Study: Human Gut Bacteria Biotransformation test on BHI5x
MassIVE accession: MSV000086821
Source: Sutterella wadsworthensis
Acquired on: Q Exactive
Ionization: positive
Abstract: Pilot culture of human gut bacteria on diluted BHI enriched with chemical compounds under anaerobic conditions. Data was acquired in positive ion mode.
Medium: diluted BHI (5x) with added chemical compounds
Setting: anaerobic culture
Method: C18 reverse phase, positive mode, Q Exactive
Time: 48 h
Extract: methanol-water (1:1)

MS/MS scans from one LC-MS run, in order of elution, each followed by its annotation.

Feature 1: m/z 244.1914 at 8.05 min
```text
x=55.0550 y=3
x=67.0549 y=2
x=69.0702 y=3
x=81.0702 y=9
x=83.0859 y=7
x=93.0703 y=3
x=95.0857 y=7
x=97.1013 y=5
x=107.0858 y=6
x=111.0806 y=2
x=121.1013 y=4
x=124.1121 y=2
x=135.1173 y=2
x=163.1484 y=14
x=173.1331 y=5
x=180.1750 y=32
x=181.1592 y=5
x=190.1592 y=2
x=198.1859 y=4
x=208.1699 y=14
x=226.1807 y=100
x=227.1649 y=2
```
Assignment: C13H26NO3+; most likely C13H25NO3 as [M+H]+. No structure assigned.
Peak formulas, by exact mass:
  226.1807 C13H24NO2+ (loss of H2O)
  208.1699 C13H22NO+ (loss of 2 H2O)
  198.1859 C12H24NO+ (loss of CH2O2)
  181.1592 C12H21O+ (loss of CH5NO2)
  180.1750 C12H22N+ (loss of CH2O2 + H2O)
  173.1331 C13H17+ (loss of H9NO3)
  163.1484 C12H19+ (loss of CH7NO3)
  121.1013 C9H13+
  107.0858 C8H11+
  97.1013 C7H13+
  95.0857 C7H11+
  83.0859 C6H11+
  81.0702 C6H9+
Chance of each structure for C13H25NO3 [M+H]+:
  13-amino-13-oxotridecanoic acid, NC(=O)CCCCCCCCCCCC(=O)O (in silico) (0.21)
  something else (0.79)

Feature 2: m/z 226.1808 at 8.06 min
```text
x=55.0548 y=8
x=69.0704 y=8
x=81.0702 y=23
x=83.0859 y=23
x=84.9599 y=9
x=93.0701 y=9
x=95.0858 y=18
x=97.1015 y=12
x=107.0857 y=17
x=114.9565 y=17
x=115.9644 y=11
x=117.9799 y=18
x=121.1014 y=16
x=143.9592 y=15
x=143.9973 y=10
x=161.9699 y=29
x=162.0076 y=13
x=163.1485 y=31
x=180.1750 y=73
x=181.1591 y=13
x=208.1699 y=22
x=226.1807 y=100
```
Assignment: Ion formula C13H24NO2+; adduct and structure open.
Peak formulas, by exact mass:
  226.1807 precursor
  208.1699 C13H22NO+ (loss of H2O)
  181.1591 C12H21O+ (loss of CH3NO)
  180.1750 C12H22N+ (loss of CH2O2)
  163.1485 C12H19+ (loss of CH5NO2)
  121.1014 C9H13+
  107.0857 C8H11+
  97.1015 C7H13+
  95.0858 C7H11+
  93.0701 C7H9+
  83.0859 C6H11+
  81.0702 C6H9+
  69.0704 C5H9+
  55.0548 C4H7+
Chance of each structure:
  13-amino-13-oxotridecanoic acid, NC(=O)CCCCCCCCCCCC(=O)O as [M+H-H2O]+ (in silico) (0.09)
  azacyclotetradecane-2,14-dione, O=C1CCCCCCCCCCCC(=O)N1 as [M+H]+ (0.05)
  something else (0.86)

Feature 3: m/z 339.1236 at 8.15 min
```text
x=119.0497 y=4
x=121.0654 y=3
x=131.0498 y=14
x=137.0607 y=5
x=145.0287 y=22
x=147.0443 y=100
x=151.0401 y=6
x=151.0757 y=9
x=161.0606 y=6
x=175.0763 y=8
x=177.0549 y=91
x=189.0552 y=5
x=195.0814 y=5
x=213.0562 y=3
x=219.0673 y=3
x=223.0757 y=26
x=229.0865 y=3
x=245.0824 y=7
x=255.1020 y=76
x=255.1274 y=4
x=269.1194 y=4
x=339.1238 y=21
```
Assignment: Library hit: Demethoxycurcumin; C20H18O5; [M+H]+; COc1cc(C=CC(=O)CC(=O)C=Cc2ccc(O)cc2)ccc1O.
Peak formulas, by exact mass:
  339.1238 precursor
  255.1020 C16H15O3+ (loss of C4H4O2)
  229.0865 C14H13O3+
  223.0757 C15H11O2+
  195.0814 C14H11O+
  189.0552 C11H9O3+
  177.0549 C10H9O3+ feruloyl acylium
  175.0763 C11H11O2+
  161.0606 C10H9O2+ (piece *CC(=O)C=Cc1ccc(O)cc1)
  151.0757 C9H11O2+
  151.0401 C8H7O3+
  147.0443 C9H7O2+ coumaroyl acylium
  145.0287 C9H5O2+
  137.0607 C8H9O2+
  131.0498 C9H7O+
  121.0654 C8H9O+ (piece *C=Cc1ccc(O)cc1)
  119.0497 C8H7O+ (piece *C=Cc1ccc(O)cc1)

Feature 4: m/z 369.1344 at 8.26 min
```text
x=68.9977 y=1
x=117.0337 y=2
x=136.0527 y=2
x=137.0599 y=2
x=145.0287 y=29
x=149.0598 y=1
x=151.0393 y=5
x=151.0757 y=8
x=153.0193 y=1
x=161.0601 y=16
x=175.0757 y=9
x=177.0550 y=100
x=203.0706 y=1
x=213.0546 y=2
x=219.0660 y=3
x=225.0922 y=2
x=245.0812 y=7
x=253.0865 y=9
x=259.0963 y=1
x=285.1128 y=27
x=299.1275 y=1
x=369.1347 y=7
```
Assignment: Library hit: curcumin; C21H20O6; [M+H]+; COc1cc(C=CC(=O)CC(=O)C=Cc2ccc(O)c(OC)c2)ccc1O. The isomer COc1cc(C=CC(=O)C=C(O)C=Cc2ccc(O)c(OC)c2)ccc1O fits about as well.
Peak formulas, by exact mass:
  369.1347 precursor
  299.1275 C18H19O4+ (loss of C3H2O2)
  285.1128 C17H17O4+ (loss of C4H4O2)
  259.0963 C15H15O4+
  253.0865 C16H13O3+
  245.0812 C14H13O4+
  225.0922 C15H13O2+
  219.0660 C12H11O4+
  213.0546 C13H9O3+
  203.0706 C12H11O3+
  177.0550 C10H9O3+
  175.0757 C11H11O2+
  161.0601 C10H9O2+
  151.0757 C9H11O2+
  151.0393 C8H7O3+
  145.0287 C9H5O2+
  137.0599 C8H9O2+
  117.0337 C8H5O+

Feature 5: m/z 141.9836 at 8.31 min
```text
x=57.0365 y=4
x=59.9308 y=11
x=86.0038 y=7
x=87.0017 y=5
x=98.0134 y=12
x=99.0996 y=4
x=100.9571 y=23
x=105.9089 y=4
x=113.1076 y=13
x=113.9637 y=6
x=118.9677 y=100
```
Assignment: Not annotated.

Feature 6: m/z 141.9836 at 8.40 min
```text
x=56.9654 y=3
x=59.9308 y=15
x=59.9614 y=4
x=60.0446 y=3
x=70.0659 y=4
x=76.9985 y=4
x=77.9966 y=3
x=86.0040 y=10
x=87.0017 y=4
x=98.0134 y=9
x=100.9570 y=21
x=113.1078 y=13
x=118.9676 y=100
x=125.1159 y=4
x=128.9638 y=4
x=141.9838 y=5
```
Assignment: Unassigned.

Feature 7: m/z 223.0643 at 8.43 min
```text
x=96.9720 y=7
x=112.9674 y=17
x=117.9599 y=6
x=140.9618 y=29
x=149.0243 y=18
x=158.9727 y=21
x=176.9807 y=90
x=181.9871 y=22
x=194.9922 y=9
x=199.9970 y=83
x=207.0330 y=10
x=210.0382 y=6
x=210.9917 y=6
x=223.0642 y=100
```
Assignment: Not annotated.

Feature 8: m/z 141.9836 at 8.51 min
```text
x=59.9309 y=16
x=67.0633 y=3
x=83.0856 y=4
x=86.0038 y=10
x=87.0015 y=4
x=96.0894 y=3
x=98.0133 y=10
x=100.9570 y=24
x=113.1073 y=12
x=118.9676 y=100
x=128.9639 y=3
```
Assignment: No confident match or formula.

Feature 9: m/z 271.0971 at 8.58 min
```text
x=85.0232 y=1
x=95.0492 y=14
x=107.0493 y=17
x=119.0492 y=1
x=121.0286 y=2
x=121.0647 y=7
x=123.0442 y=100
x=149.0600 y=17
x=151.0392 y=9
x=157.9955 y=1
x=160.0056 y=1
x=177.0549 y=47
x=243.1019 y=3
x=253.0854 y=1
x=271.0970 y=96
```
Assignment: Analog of Dihydrodaidzein (O=C1c2ccc(O)cc2OCC1c1ccc(O)cc1); mass difference +14.0157, +CH2. Formula C16H14O4, [M+H]+. Probably one more CH2 (methylated form or homolog); the site is not known. The formula is firmer than the structure.
Peak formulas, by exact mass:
  271.0970 precursor
  243.1019 C15H15O3+ (loss of CO)
  177.0549 C10H9O3+ (loss of C6H6O)
  151.0392 C8H7O3+
  149.0600 C9H9O2+
  123.0442 C7H7O2+
  121.0647 C8H9O+
  121.0286 C7H5O2+
  119.0492 C8H7O+
  107.0493 C7H7O+
  95.0492 C6H7O+

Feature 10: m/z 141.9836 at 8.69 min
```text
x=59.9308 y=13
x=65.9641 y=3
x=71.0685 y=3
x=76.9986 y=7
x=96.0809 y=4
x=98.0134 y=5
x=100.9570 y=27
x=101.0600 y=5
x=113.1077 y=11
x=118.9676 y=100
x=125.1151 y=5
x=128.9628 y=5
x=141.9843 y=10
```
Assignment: Not annotated.

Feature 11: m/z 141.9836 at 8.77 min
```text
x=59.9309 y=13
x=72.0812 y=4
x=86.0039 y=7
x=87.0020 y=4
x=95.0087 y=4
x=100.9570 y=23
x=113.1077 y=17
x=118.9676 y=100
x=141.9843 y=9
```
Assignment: No confident match or formula.

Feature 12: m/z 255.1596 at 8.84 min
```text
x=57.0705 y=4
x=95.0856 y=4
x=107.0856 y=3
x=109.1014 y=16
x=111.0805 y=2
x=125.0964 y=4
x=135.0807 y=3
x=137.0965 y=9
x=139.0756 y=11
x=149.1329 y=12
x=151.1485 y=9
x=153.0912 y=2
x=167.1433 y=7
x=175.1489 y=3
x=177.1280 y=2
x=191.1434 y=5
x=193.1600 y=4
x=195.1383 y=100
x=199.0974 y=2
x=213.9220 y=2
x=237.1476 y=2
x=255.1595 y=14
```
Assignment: Ion formula C14H23O4+; adduct and structure open.
Peak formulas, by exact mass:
  255.1595 precursor
  195.1383 C12H19O2+ (loss of C2H4O2)
  193.1600 C13H21O+ (loss of CH2O3)
  191.1434 C13H19O+ (loss of CH2O2 + H2O)
  167.1433 C11H19O+ (loss of C3H4O3)
  151.1485 C11H19+
  149.1329 C11H17+
  139.0756 C8H11O2+
  137.0965 C9H13O+
  109.1014 C8H13+
  57.0705 C4H9+

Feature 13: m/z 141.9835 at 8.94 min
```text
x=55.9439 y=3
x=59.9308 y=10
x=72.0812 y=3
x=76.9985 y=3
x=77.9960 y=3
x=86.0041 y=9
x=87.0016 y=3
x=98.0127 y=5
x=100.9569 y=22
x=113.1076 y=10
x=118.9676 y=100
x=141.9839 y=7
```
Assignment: Unassigned.

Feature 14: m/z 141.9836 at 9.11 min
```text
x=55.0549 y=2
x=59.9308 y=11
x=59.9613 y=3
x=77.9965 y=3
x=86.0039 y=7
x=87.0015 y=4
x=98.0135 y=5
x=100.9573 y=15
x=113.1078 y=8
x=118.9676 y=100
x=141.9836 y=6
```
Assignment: No annotation.

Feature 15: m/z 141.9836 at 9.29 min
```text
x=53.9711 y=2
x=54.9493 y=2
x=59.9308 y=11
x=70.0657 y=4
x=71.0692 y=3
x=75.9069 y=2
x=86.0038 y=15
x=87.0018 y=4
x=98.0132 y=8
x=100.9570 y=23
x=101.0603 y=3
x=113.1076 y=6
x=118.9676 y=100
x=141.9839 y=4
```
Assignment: Unassigned.

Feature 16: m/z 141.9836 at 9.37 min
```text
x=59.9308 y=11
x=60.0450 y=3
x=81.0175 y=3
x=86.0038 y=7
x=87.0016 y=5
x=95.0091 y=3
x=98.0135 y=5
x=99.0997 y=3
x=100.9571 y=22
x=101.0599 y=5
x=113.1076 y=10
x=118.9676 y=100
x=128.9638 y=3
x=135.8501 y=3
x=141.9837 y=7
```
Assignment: No annotation.

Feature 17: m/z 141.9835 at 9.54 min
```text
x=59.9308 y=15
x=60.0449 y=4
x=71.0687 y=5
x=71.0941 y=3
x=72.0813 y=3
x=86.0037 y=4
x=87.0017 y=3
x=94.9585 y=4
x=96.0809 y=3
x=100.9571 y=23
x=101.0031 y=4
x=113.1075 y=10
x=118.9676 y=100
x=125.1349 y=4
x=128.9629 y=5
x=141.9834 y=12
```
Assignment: No confident match or formula.

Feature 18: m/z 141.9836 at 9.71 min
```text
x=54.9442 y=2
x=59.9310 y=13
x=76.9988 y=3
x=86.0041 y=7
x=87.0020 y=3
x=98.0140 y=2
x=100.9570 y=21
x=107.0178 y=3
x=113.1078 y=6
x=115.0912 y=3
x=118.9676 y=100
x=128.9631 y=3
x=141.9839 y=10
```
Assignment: Unassigned.

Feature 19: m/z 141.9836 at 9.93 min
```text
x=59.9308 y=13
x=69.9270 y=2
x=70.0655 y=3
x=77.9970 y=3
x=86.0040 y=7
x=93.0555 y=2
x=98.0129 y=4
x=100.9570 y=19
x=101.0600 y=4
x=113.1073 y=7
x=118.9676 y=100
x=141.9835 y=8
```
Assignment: No annotation.

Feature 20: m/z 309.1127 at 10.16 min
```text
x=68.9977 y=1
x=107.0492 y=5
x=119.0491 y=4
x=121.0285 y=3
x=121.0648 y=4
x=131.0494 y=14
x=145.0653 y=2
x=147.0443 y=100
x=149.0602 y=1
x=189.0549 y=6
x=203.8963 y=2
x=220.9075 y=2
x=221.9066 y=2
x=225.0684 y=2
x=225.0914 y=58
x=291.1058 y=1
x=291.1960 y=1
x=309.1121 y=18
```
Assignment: C19H16O4, seen as [M+H]+. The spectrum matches Bisdemethoxycurcumin, O=C(C=Cc1ccc(O)cc1)CC(=O)C=Cc1ccc(O)cc1 (MSI level 2). Alternative with the same formula: 5-hydroxy-1,7-bis(4-hydroxyphenyl)hepta-1,4,6-trien-3-one (O=C(C=Cc1ccc(O)cc1)C=C(O)C=Cc1ccc(O)cc1).
Peak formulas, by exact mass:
  309.1121 precursor
  225.0914 C15H13O2+ (loss of C4H4O2)
  189.0549 C11H9O3+
  149.0602 C9H9O2+
  147.0443 C9H7O2+
  145.0653 C10H9O+
  131.0494 C9H7O+
  121.0648 C8H9O+
  121.0285 C7H5O2+
  119.0491 C8H7O+
  107.0492 C7H7O+
  68.9977 C3HO2+

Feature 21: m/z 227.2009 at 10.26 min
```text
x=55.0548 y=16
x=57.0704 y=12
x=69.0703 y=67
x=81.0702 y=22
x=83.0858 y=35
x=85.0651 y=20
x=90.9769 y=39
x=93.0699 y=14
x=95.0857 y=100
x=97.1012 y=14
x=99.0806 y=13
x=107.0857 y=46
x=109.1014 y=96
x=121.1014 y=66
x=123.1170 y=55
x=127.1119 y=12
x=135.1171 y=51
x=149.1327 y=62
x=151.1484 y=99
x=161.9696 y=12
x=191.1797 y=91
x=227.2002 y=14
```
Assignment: C14H27O2+; most likely C14H26O2 as [M+H]+. No structure assigned.
Peak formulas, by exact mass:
  227.2002 precursor
  191.1797 C14H23+ (loss of 2 H2O)
  151.1484 C11H19+ (loss of C3H8O2)
  149.1327 C11H17+ (loss of C3H10O2)
  127.1119 C8H15O+
  123.1170 C9H15+
  121.1014 C9H13+
  109.1014 C8H13+
  107.0857 C8H11+
  99.0806 C6H11O+
  97.1012 C7H13+
  95.0857 C7H11+
  93.0699 C7H9+
  85.0651 C5H9O+
  83.0858 C6H11+
  81.0702 C6H9+
  69.0703 C5H9+
  57.0704 C4H9+
  55.0548 C4H7+

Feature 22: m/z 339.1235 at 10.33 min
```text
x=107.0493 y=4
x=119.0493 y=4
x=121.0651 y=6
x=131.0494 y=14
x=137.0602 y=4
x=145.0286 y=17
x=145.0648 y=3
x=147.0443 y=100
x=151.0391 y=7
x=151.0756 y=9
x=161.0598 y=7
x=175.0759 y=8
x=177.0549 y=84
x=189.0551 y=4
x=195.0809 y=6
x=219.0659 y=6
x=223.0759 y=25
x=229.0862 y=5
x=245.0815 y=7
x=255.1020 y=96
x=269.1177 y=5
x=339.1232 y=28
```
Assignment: C20H18O5, seen as [M+H]+. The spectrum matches Demethoxycurcumin, Oc1ccc(C=CC(=O)CC(=O)C=Cc2ccc(O)cc2)cc1OC (MSI level 2).
Peak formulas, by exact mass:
  339.1232 precursor
  269.1177 C17H17O3+ (loss of C3H2O2)
  255.1020 C16H15O3+ (loss of C4H4O2)
  229.0862 C14H13O3+
  223.0759 C15H11O2+
  219.0659 C12H11O4+ (piece *C(=O)CC(=O)C=Cc1ccc(O)c(OC)c1)
  195.0809 C14H11O+
  189.0551 C11H9O3+
  177.0549 C10H9O3+ feruloyl acylium
  175.0759 C11H11O2+
  161.0598 C10H9O2+ (piece *CC(=O)C=Cc1ccc(O)cc1)
  151.0756 C9H11O2+
  151.0391 C8H7O3+
  147.0443 C9H7O2+ coumaroyl acylium
  145.0648 C10H9O+
  145.0286 C9H5O2+
  137.0602 C8H9O2+
  131.0494 C9H7O+
  121.0651 C8H9O+ (piece *C=Cc1ccc(O)cc1)
  119.0493 C8H7O+ (piece *C=Cc1ccc(O)cc1)
  107.0493 C7H7O+

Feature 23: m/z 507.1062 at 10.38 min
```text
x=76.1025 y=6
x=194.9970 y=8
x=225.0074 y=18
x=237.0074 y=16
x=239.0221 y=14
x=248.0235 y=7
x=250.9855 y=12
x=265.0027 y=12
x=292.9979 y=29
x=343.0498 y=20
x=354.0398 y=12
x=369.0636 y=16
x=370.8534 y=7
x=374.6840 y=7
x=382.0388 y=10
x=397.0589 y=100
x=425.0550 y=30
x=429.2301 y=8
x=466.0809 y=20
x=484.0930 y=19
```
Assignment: Unknown.

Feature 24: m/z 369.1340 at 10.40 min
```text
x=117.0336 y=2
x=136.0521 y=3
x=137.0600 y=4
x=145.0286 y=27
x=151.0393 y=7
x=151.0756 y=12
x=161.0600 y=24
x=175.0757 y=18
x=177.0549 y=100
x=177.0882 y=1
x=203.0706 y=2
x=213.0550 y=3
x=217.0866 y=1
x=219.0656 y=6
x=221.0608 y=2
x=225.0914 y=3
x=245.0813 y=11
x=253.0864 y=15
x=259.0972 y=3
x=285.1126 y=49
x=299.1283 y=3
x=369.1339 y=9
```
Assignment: Putatively curcumin (C21H20O6, [M+H]+): COc1cc(C=CC(=O)CC(=O)C=Cc2ccc(O)c(OC)c2)ccc1O Could also be COc1ccc(C=CC(=O)CC(=O)C=Cc2cccc(O)c2OC)cc1O.
Peak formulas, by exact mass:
  369.1339 precursor
  299.1283 C18H19O4+ (loss of C3H2O2)
  285.1126 C17H17O4+ (loss of C4H4O2)
  259.0972 C15H15O4+
  253.0864 C16H13O3+
  245.0813 C14H13O4+
  225.0914 C15H13O2+
  221.0608 C15H9O2+
  219.0656 C12H11O4+
  213.0550 C13H9O3+
  203.0706 C12H11O3+
  177.0549 C10H9O3+
  175.0757 C11H11O2+
  161.0600 C10H9O2+
  151.0756 C9H11O2+
  151.0393 C8H7O3+
  145.0286 C9H5O2+
  137.0600 C8H9O2+
  117.0336 C8H5O+

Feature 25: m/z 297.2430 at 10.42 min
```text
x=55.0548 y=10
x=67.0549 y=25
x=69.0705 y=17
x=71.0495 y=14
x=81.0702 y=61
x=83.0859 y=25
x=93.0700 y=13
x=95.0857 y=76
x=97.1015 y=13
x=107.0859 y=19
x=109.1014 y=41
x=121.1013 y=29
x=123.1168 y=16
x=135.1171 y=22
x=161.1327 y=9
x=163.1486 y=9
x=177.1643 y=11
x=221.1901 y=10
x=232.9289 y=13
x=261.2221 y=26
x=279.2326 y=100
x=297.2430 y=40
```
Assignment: Ion formula C18H33O3+; adduct and structure open.
Peak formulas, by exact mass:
  297.2430 precursor
  279.2326 C18H31O2+ (loss of H2O)
  261.2221 C18H29O+ (loss of 2 H2O)
  221.1901 C15H25O+ (loss of C3H8O2)
  177.1643 C13H21+
  163.1486 C12H19+
  161.1327 C12H17+
  135.1171 C10H15+
  123.1168 C9H15+
  121.1013 C9H13+
  109.1014 C8H13+
  107.0859 C8H11+
  97.1015 C7H13+
  95.0857 C7H11+
  93.0700 C7H9+
  83.0859 C6H11+
  81.0702 C6H9+
  71.0495 C4H7O+
  69.0705 C5H9+
  67.0549 C5H7+
  55.0548 C4H7+
